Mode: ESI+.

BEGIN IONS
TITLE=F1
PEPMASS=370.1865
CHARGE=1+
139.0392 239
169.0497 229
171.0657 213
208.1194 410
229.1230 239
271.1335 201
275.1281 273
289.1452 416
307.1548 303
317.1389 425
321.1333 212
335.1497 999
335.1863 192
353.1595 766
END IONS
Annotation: The ion is C18H28NO7+. Retention time: 5.3 min.
Peak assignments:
- 335.1497: C18H23O6+ (loss of H2O + NH3)
- 317.1389: C18H21O5+ (loss of 2 H2O + NH3)
- 307.1548: C17H23O5+ (loss of CH5NO2)
- 289.1452: C17H21O4+ (loss of CH7NO3)
- 275.1281: C16H19O4+ (loss of C2H9NO3)
- 271.1335: C17H19O3+ (loss of CH9NO4)
- 229.1230: C15H17O2+
- 208.1194: C8H18NO5+
- 171.0657: C8H11O4+
- 169.0497: C8H9O4+
- 139.0392: C7H7O3+

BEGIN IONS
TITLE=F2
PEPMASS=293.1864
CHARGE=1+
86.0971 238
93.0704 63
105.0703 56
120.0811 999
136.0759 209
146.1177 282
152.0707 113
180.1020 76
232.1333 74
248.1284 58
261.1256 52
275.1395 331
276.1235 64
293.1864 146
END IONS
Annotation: Likely formula C16H24N2O3 ([M+H]+, ion C16H25N2O3+). Retention time: 5.4 min.
Candidates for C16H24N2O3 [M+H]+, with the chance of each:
- COC(=O)C(CC(C)C)NC(=O)C(N)Cc1ccccc1 0.19
- COC(=O)C(Cc1ccccc1)NC(=O)C(N)CC(C)C 0.08
- not listed 0.73
Peak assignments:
- 293.1864: precursor
- 248.1284: C14H18NO3+ (loss of C2H7N)
- 232.1333: C14H18NO2+ (loss of C2H7NO)
- 180.1020: C10H14NO2+
- 152.0707: C8H10NO2+
- 146.1177: C7H16NO2+
- 136.0759: C8H10NO+
- 120.0811: C8H10N+
- 105.0703: C8H9+
- 93.0704: C7H9+
- 86.0971: C5H12N+

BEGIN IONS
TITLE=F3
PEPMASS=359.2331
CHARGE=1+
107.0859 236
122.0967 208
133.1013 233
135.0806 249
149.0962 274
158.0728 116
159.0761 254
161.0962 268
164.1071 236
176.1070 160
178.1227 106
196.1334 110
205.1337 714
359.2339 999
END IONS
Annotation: The ion is C21H31N2O3+. Retention time: 5.4 min.
Peak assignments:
- 359.2339: precursor
- 205.1337: C12H17N2O+
- 196.1334: C11H18NO2+
- 178.1227: C11H16NO+
- 176.1070: C11H14NO+
- 164.1071: C10H14NO+
- 161.0962: C11H13O+
- 159.0761: C6H11N2O3+
- 158.0728: C11H10O+•
- 149.0962: C10H13O+
- 135.0806: C9H11O+
- 122.0967: C8H12N+
- 107.0859: C8H11+

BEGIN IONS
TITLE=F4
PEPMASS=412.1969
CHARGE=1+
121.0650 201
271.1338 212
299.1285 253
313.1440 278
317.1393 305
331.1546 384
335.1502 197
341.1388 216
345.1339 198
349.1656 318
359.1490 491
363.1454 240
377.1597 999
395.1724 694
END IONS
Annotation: Likely formula C20H26O8 ([M+NH4]+, ion C20H30NO8+). Retention time: 5.4 min.
Peak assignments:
- 395.1724: C20H27O8+ (loss of NH3)
- 377.1597: C20H25O7+ (loss of H2O + NH3)
- 363.1454: C19H23O7+ (loss of CH7NO)
- 349.1656: C19H25O6+ (loss of CH5NO2)
- 345.1339: C19H21O6+ (loss of CH9NO2)
- 341.1388: C20H21O5+ (loss of H9NO3)
- 335.1502: C18H23O6+ (loss of C2H7NO2)
- 331.1546: C19H23O5+ (loss of CH7NO3)
- 317.1393: C18H21O5+ (loss of C2H9NO3)
- 313.1440: C19H21O4+ (loss of CH9NO4)
- 299.1285: C18H19O4+
- 271.1338: C17H19O3+
- 121.0650: C8H9O+

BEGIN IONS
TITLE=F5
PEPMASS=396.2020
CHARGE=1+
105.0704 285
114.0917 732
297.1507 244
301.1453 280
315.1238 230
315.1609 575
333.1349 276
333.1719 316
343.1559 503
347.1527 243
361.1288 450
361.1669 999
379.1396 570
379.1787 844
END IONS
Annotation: The ion is C20H30NO7+. Retention time: 5.4 min.
Peak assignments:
- 361.1669: C20H25O6+ (loss of H2O + NH3)
- 343.1559: C20H23O5+ (loss of 2 H2O + NH3)
- 333.1719: C19H25O5+ (loss of CH5NO2)
- 333.1349: C18H21O6+ (loss of C2H9NO)
- 315.1609: C19H23O4+ (loss of CH7NO3)
- 315.1238: C18H19O5+ (loss of C2H11NO2)
- 301.1453: C18H21O4+ (loss of C2H9NO3)
- 297.1507: C19H21O3+ (loss of CH9NO4)
- 105.0704: C8H9+

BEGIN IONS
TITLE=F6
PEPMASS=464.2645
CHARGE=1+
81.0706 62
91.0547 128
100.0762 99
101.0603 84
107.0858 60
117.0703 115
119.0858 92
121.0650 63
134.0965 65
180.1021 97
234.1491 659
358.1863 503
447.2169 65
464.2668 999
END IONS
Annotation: The ion is C25H38NO7+. Retention time: 5.4 min.
Peak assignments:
- 464.2668: precursor
- 358.1863: C17H28NO7+
- 234.1491: C14H20NO2+
- 180.1021: C10H14NO2+
- 134.0965: C9H12N+
- 121.0650: C8H9O+
- 119.0858: C9H11+
- 117.0703: C9H9+
- 107.0858: C8H11+
- 101.0603: C5H9O2+
- 100.0762: C5H10NO+
- 91.0547: C7H7+
- 81.0706: C6H9+

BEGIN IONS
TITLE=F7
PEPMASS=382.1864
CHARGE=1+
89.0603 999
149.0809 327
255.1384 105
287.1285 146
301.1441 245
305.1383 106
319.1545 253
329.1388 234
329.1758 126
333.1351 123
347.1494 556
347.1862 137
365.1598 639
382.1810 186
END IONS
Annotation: The ion is C19H28NO7+. Retention time: 5.4 min.
Peak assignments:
- 365.1598: C19H25O7+ (loss of NH3)
- 347.1494: C19H23O6+ (loss of H2O + NH3)
- 333.1351: C18H21O6+ (loss of CH7NO)
- 329.1388: C19H21O5+ (loss of 2 H2O + NH3)
- 319.1545: C18H23O5+ (loss of CH5NO2)
- 301.1441: C18H21O4+ (loss of CH7NO3)
- 287.1285: C17H19O4+ (loss of C2H9NO3)
- 255.1384: C17H19O2+
- 149.0809: C6H13O4+
- 89.0603: C4H9O2+

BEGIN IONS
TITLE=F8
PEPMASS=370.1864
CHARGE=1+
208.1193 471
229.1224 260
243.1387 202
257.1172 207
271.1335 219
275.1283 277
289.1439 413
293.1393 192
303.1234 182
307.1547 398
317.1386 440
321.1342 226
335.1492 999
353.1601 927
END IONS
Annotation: The ion is C18H28NO7+. Retention time: 5.4 min.
Peak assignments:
- 353.1601: C18H25O7+ (loss of NH3)
- 335.1492: C18H23O6+ (loss of H2O + NH3)
- 321.1342: C17H21O6+ (loss of CH7NO)
- 317.1386: C18H21O5+ (loss of 2 H2O + NH3)
- 307.1547: C17H23O5+ (loss of CH5NO2)
- 303.1234: C17H19O5+ (loss of CH9NO2)
- 293.1393: C16H21O5+ (loss of C2H7NO2)
- 289.1439: C17H21O4+ (loss of CH7NO3)
- 275.1283: C16H19O4+ (loss of C2H9NO3)
- 271.1335: C17H19O3+ (loss of CH9NO4)
- 257.1172: C16H17O3+
- 243.1387: C16H19O2+
- 229.1224: C15H17O2+
- 208.1193: C8H18NO5+

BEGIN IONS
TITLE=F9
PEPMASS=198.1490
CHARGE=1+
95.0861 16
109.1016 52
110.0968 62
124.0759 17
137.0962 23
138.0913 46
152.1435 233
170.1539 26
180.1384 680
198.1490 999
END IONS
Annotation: The ion is C11H20NO2+. Retention time: 5.5 min.
Peak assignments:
- 198.1490: precursor
- 180.1384: C11H18NO+ (loss of H2O)
- 152.1435: C10H18N+ (loss of CH2O2)
- 138.0913: C8H12NO+ (loss of C3H8O)
- 110.0968: C7H12N+ (loss of C4H8O2)
- 109.1016: C8H13+ (loss of C3H7NO2)

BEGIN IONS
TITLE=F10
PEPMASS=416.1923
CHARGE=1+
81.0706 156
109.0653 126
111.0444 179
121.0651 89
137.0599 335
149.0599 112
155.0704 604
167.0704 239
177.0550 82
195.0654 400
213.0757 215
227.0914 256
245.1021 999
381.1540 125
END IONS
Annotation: Likely formula C19H26O9 ([M+NH4]+, ion C19H30NO9+). Retention time: 5.5 min.
Peak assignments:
- 245.1021: C11H17O6+
- 227.0914: C11H15O5+
- 213.0757: C10H13O5+
- 195.0654: C10H11O4+
- 177.0550: C10H9O3+
- 167.0704: C9H11O3+
- 155.0704: C8H11O3+
- 149.0599: C9H9O2+
- 137.0599: C8H9O2+
- 121.0651: C8H9O+
- 111.0444: C6H7O2+
- 109.0653: C7H9O+
- 81.0706: C6H9+

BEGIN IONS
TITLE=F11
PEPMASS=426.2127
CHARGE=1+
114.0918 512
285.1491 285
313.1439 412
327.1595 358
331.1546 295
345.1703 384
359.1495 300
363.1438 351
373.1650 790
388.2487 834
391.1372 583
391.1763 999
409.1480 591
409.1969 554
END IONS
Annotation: The ion is C21H32NO8+. Retention time: 5.5 min.
Peak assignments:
- 391.1763: C21H27O7+ (loss of H2O + NH3)
- 373.1650: C21H25O6+ (loss of 2 H2O + NH3)
- 359.1495: C20H23O6+ (loss of CH9NO2)
- 345.1703: C20H25O5+ (loss of CH7NO3)
- 331.1546: C19H23O5+ (loss of C2H9NO3)
- 327.1595: C20H23O4+ (loss of CH9NO4)
- 313.1439: C19H21O4+
- 285.1491: C18H21O3+

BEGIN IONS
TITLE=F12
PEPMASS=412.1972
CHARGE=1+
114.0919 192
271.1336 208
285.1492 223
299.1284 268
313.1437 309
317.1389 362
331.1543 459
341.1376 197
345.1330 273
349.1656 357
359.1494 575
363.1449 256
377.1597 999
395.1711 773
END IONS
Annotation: Likely formula C20H26O8 ([M+NH4]+, ion C20H30NO8+). Retention time: 5.5 min.
Peak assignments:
- 395.1711: C20H27O8+ (loss of NH3)
- 377.1597: C20H25O7+ (loss of H2O + NH3)
- 363.1449: C19H23O7+ (loss of CH7NO)
- 359.1494: C20H23O6+ (loss of 2 H2O + NH3)
- 349.1656: C19H25O6+ (loss of CH5NO2)
- 331.1543: C19H23O5+ (loss of CH7NO3)
- 317.1389: C18H21O5+ (loss of C2H9NO3)
- 313.1437: C19H21O4+ (loss of CH9NO4)
- 299.1284: C18H19O4+
- 285.1492: C18H21O3+
- 271.1336: C17H19O3+

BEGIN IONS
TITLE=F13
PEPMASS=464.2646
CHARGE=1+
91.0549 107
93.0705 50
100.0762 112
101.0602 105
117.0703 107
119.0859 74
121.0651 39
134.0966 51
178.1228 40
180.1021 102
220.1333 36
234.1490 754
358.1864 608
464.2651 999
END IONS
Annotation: The ion is C25H38NO7+. Retention time: 5.5 min.
Peak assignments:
- 464.2651: precursor
- 358.1864: C17H28NO7+
- 234.1490: C14H20NO2+
- 220.1333: C13H18NO2+
- 180.1021: C10H14NO2+
- 178.1228: C11H16NO+
- 134.0966: C9H12N+
- 121.0651: C8H9O+
- 119.0859: C9H11+
- 117.0703: C9H9+
- 101.0602: C5H9O2+
- 100.0762: C5H10NO+
- 93.0705: C7H9+
- 91.0549: C7H7+

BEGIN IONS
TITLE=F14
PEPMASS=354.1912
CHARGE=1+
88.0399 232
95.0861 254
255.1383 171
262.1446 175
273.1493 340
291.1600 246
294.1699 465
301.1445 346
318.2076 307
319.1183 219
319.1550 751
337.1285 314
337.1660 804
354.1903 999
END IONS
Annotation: The ion is C18H28NO6+. Retention time: 5.6 min.
Peak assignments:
- 354.1903: precursor
- 337.1660: C18H25O6+ (loss of NH3)
- 319.1550: C18H23O5+ (loss of H2O + NH3)
- 301.1445: C18H21O4+ (loss of 2 H2O + NH3)
- 291.1600: C17H23O4+ (loss of CH5NO2)
- 273.1493: C17H21O3+ (loss of CH7NO3)
- 262.1446: C15H20NO3+ (loss of C3H8O3)
- 255.1383: C17H19O2+ (loss of CH9NO4)
- 95.0861: C7H11+
- 88.0399: C3H6NO2+

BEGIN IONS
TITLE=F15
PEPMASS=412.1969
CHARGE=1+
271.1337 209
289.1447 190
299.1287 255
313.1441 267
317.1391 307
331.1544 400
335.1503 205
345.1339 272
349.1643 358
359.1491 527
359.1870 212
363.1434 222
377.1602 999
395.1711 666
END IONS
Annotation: Likely formula C20H26O8 ([M+NH4]+, ion C20H30NO8+). Retention time: 5.6 min.
Peak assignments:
- 395.1711: C20H27O8+ (loss of NH3)
- 377.1602: C20H25O7+ (loss of H2O + NH3)
- 359.1491: C20H23O6+ (loss of 2 H2O + NH3)
- 345.1339: C19H21O6+ (loss of CH9NO2)
- 335.1503: C18H23O6+ (loss of C2H7NO2)
- 331.1544: C19H23O5+ (loss of CH7NO3)
- 317.1391: C18H21O5+ (loss of C2H9NO3)
- 313.1441: C19H21O4+ (loss of CH9NO4)
- 299.1287: C18H19O4+
- 289.1447: C17H21O4+
- 271.1337: C17H19O3+

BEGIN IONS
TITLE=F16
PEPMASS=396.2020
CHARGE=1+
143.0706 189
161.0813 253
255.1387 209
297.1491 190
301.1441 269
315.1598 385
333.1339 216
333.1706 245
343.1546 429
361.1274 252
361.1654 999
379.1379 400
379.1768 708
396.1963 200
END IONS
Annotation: Likely formula C20H26O7 ([M+NH4]+, ion C20H30NO7+). Retention time: 5.7 min.
Peak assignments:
- 379.1768: C20H27O7+ (loss of NH3)
- 361.1654: C20H25O6+ (loss of H2O + NH3)
- 343.1546: C20H23O5+ (loss of 2 H2O + NH3)
- 333.1706: C19H25O5+ (loss of CH5NO2)
- 333.1339: C18H21O6+ (loss of C2H9NO)
- 315.1598: C19H23O4+ (loss of CH7NO3)
- 301.1441: C18H21O4+ (loss of C2H9NO3)
- 297.1491: C19H21O3+ (loss of CH9NO4)
- 255.1387: C17H19O2+
- 161.0813: C7H13O4+
- 143.0706: C7H11O3+

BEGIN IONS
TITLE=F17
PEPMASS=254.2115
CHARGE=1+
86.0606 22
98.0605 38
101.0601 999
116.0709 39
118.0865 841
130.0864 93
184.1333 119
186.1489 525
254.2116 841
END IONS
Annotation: The ion is C15H28NO2+. Retention time: 5.8 min.
Peak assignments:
- 254.2116: precursor
- 186.1489: C10H20NO2+ (loss of C5H8)
- 184.1333: C10H18NO2+ (loss of C5H10)
- 130.0864: C6H12NO2+
- 118.0865: C5H12NO2+
- 101.0601: C5H9O2+

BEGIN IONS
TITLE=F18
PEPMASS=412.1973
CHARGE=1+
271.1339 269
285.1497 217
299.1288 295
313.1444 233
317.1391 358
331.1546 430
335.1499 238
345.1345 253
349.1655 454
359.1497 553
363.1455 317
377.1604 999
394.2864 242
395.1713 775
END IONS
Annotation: Likely formula C20H26O8 ([M+NH4]+, ion C20H30NO8+). Retention time: 5.8 min.
Peak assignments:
- 395.1713: C20H27O8+ (loss of NH3)
- 377.1604: C20H25O7+ (loss of H2O + NH3)
- 363.1455: C19H23O7+ (loss of CH7NO)
- 359.1497: C20H23O6+ (loss of 2 H2O + NH3)
- 349.1655: C19H25O6+ (loss of CH5NO2)
- 345.1345: C19H21O6+ (loss of CH9NO2)
- 335.1499: C18H23O6+ (loss of C2H7NO2)
- 331.1546: C19H23O5+ (loss of CH7NO3)
- 317.1391: C18H21O5+ (loss of C2H9NO3)
- 313.1444: C19H21O4+ (loss of CH9NO4)
- 299.1288: C18H19O4+
- 285.1497: C18H21O3+
- 271.1339: C17H19O3+

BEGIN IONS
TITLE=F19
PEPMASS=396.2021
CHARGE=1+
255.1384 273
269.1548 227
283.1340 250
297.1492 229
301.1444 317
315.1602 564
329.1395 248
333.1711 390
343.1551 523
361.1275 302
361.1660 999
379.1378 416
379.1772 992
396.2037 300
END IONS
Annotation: The ion is C20H30NO7+. Retention time: 5.8 min.
Peak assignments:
- 396.2037: precursor
- 379.1772: C20H27O7+ (loss of NH3)
- 361.1660: C20H25O6+ (loss of H2O + NH3)
- 343.1551: C20H23O5+ (loss of 2 H2O + NH3)
- 333.1711: C19H25O5+ (loss of CH5NO2)
- 329.1395: C19H21O5+ (loss of CH9NO2)
- 315.1602: C19H23O4+ (loss of CH7NO3)
- 301.1444: C18H21O4+ (loss of C2H9NO3)
- 297.1492: C19H21O3+ (loss of CH9NO4)
- 283.1340: C18H19O3+
- 269.1548: C18H21O2+
- 255.1384: C17H19O2+

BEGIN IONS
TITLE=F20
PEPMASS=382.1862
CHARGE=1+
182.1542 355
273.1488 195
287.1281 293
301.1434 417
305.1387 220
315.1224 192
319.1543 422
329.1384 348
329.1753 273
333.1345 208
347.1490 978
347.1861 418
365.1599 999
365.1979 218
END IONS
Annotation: The ion is C19H28NO7+. Retention time: 5.8 min.
Peak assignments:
- 365.1599: C19H25O7+ (loss of NH3)
- 347.1490: C19H23O6+ (loss of H2O + NH3)
- 333.1345: C18H21O6+ (loss of CH7NO)
- 319.1543: C18H23O5+ (loss of CH5NO2)
- 305.1387: C17H21O5+ (loss of C2H7NO2)
- 287.1281: C17H19O4+ (loss of C2H9NO3)
- 273.1488: C17H21O3+
- 182.1542: C11H20NO+

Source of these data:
Source given for the study: environmental samples
Acquired on: Q Exactive
Study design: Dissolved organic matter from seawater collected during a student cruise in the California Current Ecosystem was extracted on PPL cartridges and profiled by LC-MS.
Extract: solid-phase extraction, PPL cartridge
Setting: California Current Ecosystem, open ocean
Material: seawater dissolved organic matter
Project: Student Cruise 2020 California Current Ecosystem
